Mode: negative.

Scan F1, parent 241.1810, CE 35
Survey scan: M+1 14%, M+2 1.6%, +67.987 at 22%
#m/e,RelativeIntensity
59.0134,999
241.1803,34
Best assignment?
The ion is C14H25O3-. (p = 0.99). Retention time: 1.4 min.
Annotated peaks: 59.0134: C2H3O2-; 241.1803: precursor

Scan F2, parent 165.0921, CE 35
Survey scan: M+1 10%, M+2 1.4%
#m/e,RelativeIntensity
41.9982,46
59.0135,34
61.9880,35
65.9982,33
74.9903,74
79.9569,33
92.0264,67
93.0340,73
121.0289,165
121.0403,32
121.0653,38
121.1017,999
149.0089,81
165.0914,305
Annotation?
C10H13O2-; most likely C10H14O2 as [M-H]-. No structure assigned. (p = 0.99). Retention time: 1.4 min.
Annotated peaks: 93.0340: C6H5O- (loss of C4H8O); 121.0289: C7H5O2- (loss of C3H8); 121.1017: C9H13- (loss of CO2); 165.0914: precursor

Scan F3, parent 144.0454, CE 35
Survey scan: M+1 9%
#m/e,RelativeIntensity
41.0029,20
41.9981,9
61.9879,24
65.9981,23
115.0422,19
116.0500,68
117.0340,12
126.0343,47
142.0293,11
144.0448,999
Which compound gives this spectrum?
Putatively Indole-3-carboxaldehyde (C9H7NO, [M-H]-): O=Cc1c[nH]c2ccccc12. Retention time: 1.8 min.
Annotated peaks: 41.0029: C2HO-; 65.9981: C3NO- (loss of C6H6); 115.0422: C8H5N-•; 116.0500: C8H6N- (loss of CO); 117.0340: C8H5O- (loss of HCN); 144.0448: precursor

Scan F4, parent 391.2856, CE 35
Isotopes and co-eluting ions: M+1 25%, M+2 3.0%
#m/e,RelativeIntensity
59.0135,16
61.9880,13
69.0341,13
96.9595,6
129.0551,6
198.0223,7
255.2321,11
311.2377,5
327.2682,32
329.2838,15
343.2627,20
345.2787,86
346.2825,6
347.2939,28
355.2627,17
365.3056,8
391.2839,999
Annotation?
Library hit: Deoxycholic acid; C24H40O4; [M-H]-; CC(CCC(=O)O)C1CCC2C3CCC4CC(O)CCC4(C)C3CC(O)C12C. Alternative with the same formula: ChenoDeoxyCholic acid (CC(CCC(=O)O)C1CCC2C3C(O)CC4CC(O)CCC4(C)C3CCC12C). Retention time: 1.6 min.
Annotated peaks: 69.0341: C4H5O-; 327.2682: C23H35O- (loss of CH2O2 + H2O); 329.2838: C23H37O- (loss of CH2O3); 343.2627: C23H35O2- (loss of CH4O2); 345.2787: C23H37O2- (loss of CH2O2); 347.2939: C23H39O2- (loss of CO2); 355.2627: C24H35O2- (loss of 2 H2O); 391.2839: precursor

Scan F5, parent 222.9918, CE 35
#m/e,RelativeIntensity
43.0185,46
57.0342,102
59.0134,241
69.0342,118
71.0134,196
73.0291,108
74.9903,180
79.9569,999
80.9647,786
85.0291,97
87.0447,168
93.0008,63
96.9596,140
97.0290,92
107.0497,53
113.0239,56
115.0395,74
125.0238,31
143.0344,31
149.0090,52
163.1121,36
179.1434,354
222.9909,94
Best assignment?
C6H7O7S-; most likely C6H8O7S as [M-H]-. No structure assigned. (p = 0.96). Retention time: 2.0 min.
Annotated peaks: 43.0185: C2H3O-; 57.0342: C3H5O-; 59.0134: C2H3O2-; 69.0342: C4H5O-; 71.0134: C3H3O2-; 73.0291: C3H5O2-; 74.9903: C2H3OS-; 80.9647: HO3S-; 85.0291: C4H5O2-; 87.0447: C4H7O2-; 93.0008: C2H5O2S-; 96.9596: HO4S-; 97.0290: C5H5O2-; 113.0239: C5H5O3-; 115.0395: C5H7O3-; 149.0090: C4H5O6- (loss of C2H2OS); 222.9909: precursor

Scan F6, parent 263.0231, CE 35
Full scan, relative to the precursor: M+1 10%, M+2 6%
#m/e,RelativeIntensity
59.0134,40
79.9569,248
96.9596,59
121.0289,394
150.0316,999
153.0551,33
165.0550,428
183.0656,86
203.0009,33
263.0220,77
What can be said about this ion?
C9H11O7S-; most likely C9H12O7S as [M-H]-. No structure assigned. (p = 0.98). Retention time: 1.7 min.
Annotated peaks: 59.0134: C2H3O2-; 96.9596: HO4S-; 121.0289: C7H5O2-; 150.0316: C8H6O3-•; 165.0550: C9H9O3- (loss of H2O4S); 183.0656: C9H11O4- (loss of SO3); 263.0220: precursor
Chance of each structure for C9H12O7S [M-H]-: COc1cc(C(O)COS(=O)(=O)O)ccc1O (in silico) (0.14); 3-methoxy-4-hydroxyphenylglycol sulfate, COc1cc(C(CO)OS(=O)(=O)O)ccc1O (0.13); COc1cc(C(O)CO)ccc1OS(=O)(=O)O (0.11); something else (0.62)

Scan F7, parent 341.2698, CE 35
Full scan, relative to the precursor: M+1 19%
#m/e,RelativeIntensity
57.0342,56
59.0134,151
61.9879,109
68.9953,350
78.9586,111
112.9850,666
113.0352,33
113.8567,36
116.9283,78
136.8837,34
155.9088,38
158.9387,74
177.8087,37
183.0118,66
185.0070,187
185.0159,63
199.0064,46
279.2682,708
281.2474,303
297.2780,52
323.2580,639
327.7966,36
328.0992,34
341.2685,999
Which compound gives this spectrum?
The ion is C20H37O4-. (p = 1.00). Retention time: 1.4 min.
Annotated peaks: 57.0342: C3H5O-; 59.0134: C2H3O2-; 279.2682: C19H35O- (loss of CH2O3); 281.2474: C18H33O2- (loss of C2H4O2); 297.2780: C19H37O2- (loss of CO2); 323.2580: C20H35O3- (loss of H2O); 341.2685: precursor

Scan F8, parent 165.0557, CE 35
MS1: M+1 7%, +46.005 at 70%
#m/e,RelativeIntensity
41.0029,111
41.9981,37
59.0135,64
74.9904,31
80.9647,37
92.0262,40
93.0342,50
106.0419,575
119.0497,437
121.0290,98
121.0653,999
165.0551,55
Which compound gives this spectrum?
Neutral formula C9H10O3 ([M-H]-); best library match 3-(3-Hydroxyphenyl)propionic acid, SMILES O=C(O)CCc1cccc(O)c1. The spectrum does not separate it from 3-(2-hydroxyphenyl)propanoate (O=C(O)CCc1ccccc1O). Retention time: 1.9 min.
Annotated peaks: 41.0029: C2HO-; 106.0419: C7H6O-•; 119.0497: C8H7O- (loss of CH2O2); 121.0290: C7H5O2- (loss of C2H4O); 121.0653: C8H9O- (loss of CO2); 165.0551: precursor

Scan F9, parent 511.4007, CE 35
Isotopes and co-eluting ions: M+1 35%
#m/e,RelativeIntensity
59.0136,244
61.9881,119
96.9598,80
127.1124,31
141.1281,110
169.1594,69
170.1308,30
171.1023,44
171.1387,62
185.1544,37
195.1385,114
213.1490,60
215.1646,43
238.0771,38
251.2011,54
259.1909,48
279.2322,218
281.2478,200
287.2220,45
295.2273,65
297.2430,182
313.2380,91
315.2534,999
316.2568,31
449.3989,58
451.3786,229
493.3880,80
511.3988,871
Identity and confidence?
Tentative composition C30H55O6-. (p = 0.79). Retention time: 1.4 min.
Annotated peaks: 59.0136: C2H3O2-; 141.1281: C9H17O-; 169.1594: C11H21O-; 171.1023: C9H15O3-; 171.1387: C10H19O2-; 195.1385: C12H19O2-; 213.1490: C12H21O3-; 215.1646: C12H23O3-; 251.2011: C16H27O2-; 259.1909: C14H27O4-; 279.2322: C18H31O2-; 281.2478: C18H33O2-; 287.2220: C16H31O4-; 295.2273: C18H31O3-; 297.2430: C18H33O3-; 315.2534: C18H35O4-; 449.3989: C29H53O3- (loss of CH2O3); 493.3880: C30H53O5- (loss of H2O); 511.3988: precursor

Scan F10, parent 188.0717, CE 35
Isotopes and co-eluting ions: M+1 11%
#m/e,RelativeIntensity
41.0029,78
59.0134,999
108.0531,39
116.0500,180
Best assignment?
The ion is C11H10NO2-. (p = 0.99). Retention time: 1.4 min.
Annotated peaks: 41.0029: C2HO-; 59.0134: C2H3O2-; 116.0500: C8H6N- (loss of C3H4O2)

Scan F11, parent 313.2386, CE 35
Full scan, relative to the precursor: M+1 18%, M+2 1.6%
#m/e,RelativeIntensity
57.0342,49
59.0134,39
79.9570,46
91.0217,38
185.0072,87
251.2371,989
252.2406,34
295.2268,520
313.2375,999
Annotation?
The ion is C18H33O4-. (p = 1.00). Retention time: 1.4 min.
Annotated peaks: 57.0342: C3H5O-; 251.2371: C17H31O- (loss of CH2O3); 295.2268: C18H31O3- (loss of H2O); 313.2375: precursor

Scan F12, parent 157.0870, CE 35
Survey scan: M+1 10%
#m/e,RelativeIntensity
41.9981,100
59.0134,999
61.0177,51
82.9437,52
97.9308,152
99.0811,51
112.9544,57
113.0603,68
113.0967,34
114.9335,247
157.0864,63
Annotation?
C8H13O3-; most likely C8H14O3 as [M-H]-. No structure assigned. (p = 0.97). Retention time: 1.6 min.
Annotated peaks: 59.0134: C2H3O2- (loss of C6H10O); 99.0811: C6H11O- (loss of C2H2O2); 113.0603: C6H9O2- (loss of C2H4O); 157.0864: precursor
Chance of each structure for C8H14O3 [M-H]-: 4-hydroxy-5-(2-methylpropyl)oxolan-2-one, CC(C)CC1OC(=O)CC1O (0.06); (1-hydroxycyclohexyl)acetic acid, O=C(O)CC1(O)CCCCC1 (0.04); something else (0.90)

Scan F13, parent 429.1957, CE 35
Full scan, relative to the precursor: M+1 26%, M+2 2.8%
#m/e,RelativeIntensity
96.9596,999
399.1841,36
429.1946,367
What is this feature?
C21H33O7S-; most likely C21H34O7S as [M-H]-. No structure assigned. Likely class: Steroids and steroid derivatives. (p = 0.92). Retention time: 1.4 min.
Annotated peaks: 96.9596: HO4S-; 429.1946: precursor
Chance of each structure for C21H34O7S [M-H]-: CC12CCC(OS(=O)(=O)O)CC1CCC1C2CCC2(C)C1CCC2(O)C(=O)CO (0.35); ptilosteroid C, C=CC1CC(O)C2C3CCC4C(O)C(O)C(OS(=O)(=O)O)CC4(C)C3CCC12C (0.07); Ptilosteroid B, C=CC1C(O)CC2C3CCC4C(O)C(O)C(OS(=O)(=O)O)CC4(C)C3CCC12C (0.04); something else (0.54)

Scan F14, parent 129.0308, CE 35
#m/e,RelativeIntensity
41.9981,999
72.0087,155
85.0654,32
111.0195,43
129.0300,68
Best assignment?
C4H5N2O3-; most likely C4H6N2O3 as [M-H]-. No structure assigned. (p = 0.99). Retention time: 1.6 min.
Annotated peaks: 41.9981: CNO- (loss of C3H5NO2); 72.0087: C2H2NO2- (loss of C2H3NO); 111.0195: C4H3N2O2- (loss of H2O); 129.0300: precursor
Chance of each structure for C4H6N2O3 [M-H]-: 5-Hydroxy-1-methylhydantoin, CN1C(=O)NC(=O)C1O (0.11); something else (0.89)

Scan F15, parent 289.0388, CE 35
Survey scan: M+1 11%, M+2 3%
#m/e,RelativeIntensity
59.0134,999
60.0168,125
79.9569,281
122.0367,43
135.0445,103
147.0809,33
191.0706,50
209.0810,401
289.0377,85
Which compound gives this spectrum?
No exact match. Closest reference: Dihydro-ferulic acid sulfate, COc1cc(CCC(=O)O)ccc1OS(=O)(=O)O ([M-H]- 275.0231), shifted by +14.0157 (+CH2). That gives C11H14O7S ([M-H]-). The scaffold is a hypothesis. Retention time: 1.4 min.
Annotated peaks: 59.0134: C2H3O2-; 135.0445: C8H7O2-; 209.0810: C11H13O4- (loss of SO3); 289.0377: precursor

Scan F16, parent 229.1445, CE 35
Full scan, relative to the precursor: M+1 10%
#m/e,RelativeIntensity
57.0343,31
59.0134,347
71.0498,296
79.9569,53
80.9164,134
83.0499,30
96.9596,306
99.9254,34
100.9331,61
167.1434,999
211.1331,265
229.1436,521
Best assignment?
C12H21O4-; most likely C12H22O4 as [M-H]-. No structure assigned. Likely class: Fatty Acyls. (p = 0.99). Retention time: 2.3 min.
Annotated peaks: 59.0134: C2H3O2-; 71.0498: C4H7O-; 167.1434: C11H19O- (loss of CH2O3); 211.1331: C12H19O3- (loss of H2O); 229.1436: precursor

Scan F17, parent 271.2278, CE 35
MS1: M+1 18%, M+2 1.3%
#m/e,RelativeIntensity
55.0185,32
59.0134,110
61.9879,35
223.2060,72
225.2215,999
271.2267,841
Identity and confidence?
The ion is C16H31O3-. Likely class: Fatty Acyls. (p = 1.00). Retention time: 1.4 min.
Annotated peaks: 59.0134: C2H3O2-; 223.2060: C15H27O- (loss of CH4O2); 225.2215: C15H29O- (loss of CH2O2); 271.2267: precursor

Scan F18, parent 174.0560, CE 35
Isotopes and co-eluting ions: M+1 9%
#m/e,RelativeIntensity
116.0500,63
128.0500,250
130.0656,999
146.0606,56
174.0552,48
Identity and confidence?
The ion is C10H8NO2-. (p = 1.00). Retention time: 1.7 min.
Annotated peaks: 116.0500: C8H6N- (loss of C2H2O2); 128.0500: C9H6N- (loss of CH2O2); 130.0656: C9H8N- (loss of CO2); 146.0606: C9H8NO- (loss of CO); 174.0552: precursor

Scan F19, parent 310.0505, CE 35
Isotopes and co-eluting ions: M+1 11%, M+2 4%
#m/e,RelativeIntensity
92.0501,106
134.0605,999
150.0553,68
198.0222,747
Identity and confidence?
C12H12N3O5S-; most likely C12H13N3O5S as [M-H]-. No structure assigned. (p = 0.99). Retention time: 1.7 min.
Annotated peaks: 92.0501: C6H6N-; 134.0605: C8H8NO-; 150.0553: C8H8NO2-; 198.0222: C8H8NO3S-
Chance of each structure for C12H13N3O5S [M-H]-: N4-acetyl-5-hydroxysulfamethoxazole*, CC(=O)Nc1ccc(S(=O)(=O)Nc2cc(CO)on2)cc1 (0.32); COc1cc(NS(=O)(=O)c2ccc(NC(C)=O)cc2)no1 (in silico) (0.03); something else (0.65)

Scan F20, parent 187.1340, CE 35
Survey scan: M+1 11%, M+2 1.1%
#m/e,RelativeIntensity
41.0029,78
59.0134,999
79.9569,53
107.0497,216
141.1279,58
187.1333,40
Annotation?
The ion is C10H19O3-. (p = 0.99). Retention time: 1.6 min.
Annotated peaks: 41.0029: C2HO-; 59.0134: C2H3O2-; 107.0497: C7H7O- (loss of C3H12O2); 141.1279: C9H17O- (loss of CH2O2); 187.1333: precursor

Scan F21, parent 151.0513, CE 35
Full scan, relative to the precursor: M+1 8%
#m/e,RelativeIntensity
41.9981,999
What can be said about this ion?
C7H7N2O2-; most likely C7H8N2O2 as [M-H]-. No structure assigned. (p = 0.96). Retention time: 1.9 min.
Annotated peaks: 41.9981: CNO-

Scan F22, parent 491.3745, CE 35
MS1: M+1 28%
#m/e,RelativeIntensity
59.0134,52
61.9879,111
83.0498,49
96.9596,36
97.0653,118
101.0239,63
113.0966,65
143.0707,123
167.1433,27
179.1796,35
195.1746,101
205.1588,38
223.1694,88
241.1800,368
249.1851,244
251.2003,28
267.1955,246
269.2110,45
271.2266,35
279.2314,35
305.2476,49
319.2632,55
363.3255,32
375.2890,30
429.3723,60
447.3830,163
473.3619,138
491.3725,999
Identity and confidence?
The ion is C30H51O5-. (p = 0.98). Retention time: 1.4 min.
Annotated peaks: 59.0134: C2H3O2-; 83.0498: C5H7O-; 97.0653: C6H9O-; 101.0239: C4H5O3-; 113.0966: C7H13O-; 143.0707: C7H11O3-; 167.1433: C11H19O-; 179.1796: C13H23-; 195.1746: C13H23O-; 205.1588: C14H21O-; 223.1694: C14H23O2-; 241.1800: C14H25O3-; 249.1851: C16H25O2-; 251.2003: C16H27O2-; 267.1955: C16H27O3-; 269.2110: C16H29O3-; 271.2266: C16H31O3-; 279.2314: C18H31O2-; 305.2476: C20H33O2-; 319.2632: C21H35O2-; 363.3255: C24H43O2-; 375.2890: C24H39O3-; 429.3723: C29H49O2- (loss of CH2O3); 447.3830: C29H51O3- (loss of CO2); 473.3619: C30H49O4- (loss of H2O); 491.3725: precursor

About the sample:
Organism or sample type: Homo sapiens
MS platform: Thermo Orbitrap Fusion Lumos Tribrid
Preparation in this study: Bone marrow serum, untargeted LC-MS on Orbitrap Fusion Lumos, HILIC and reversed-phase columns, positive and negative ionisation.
Material: bone marrow serum
Clinical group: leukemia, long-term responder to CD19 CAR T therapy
Treatment: CD19 CAR T cell therapy
Method: HILIC negative
Time: day 28 after CAR T infusion
Data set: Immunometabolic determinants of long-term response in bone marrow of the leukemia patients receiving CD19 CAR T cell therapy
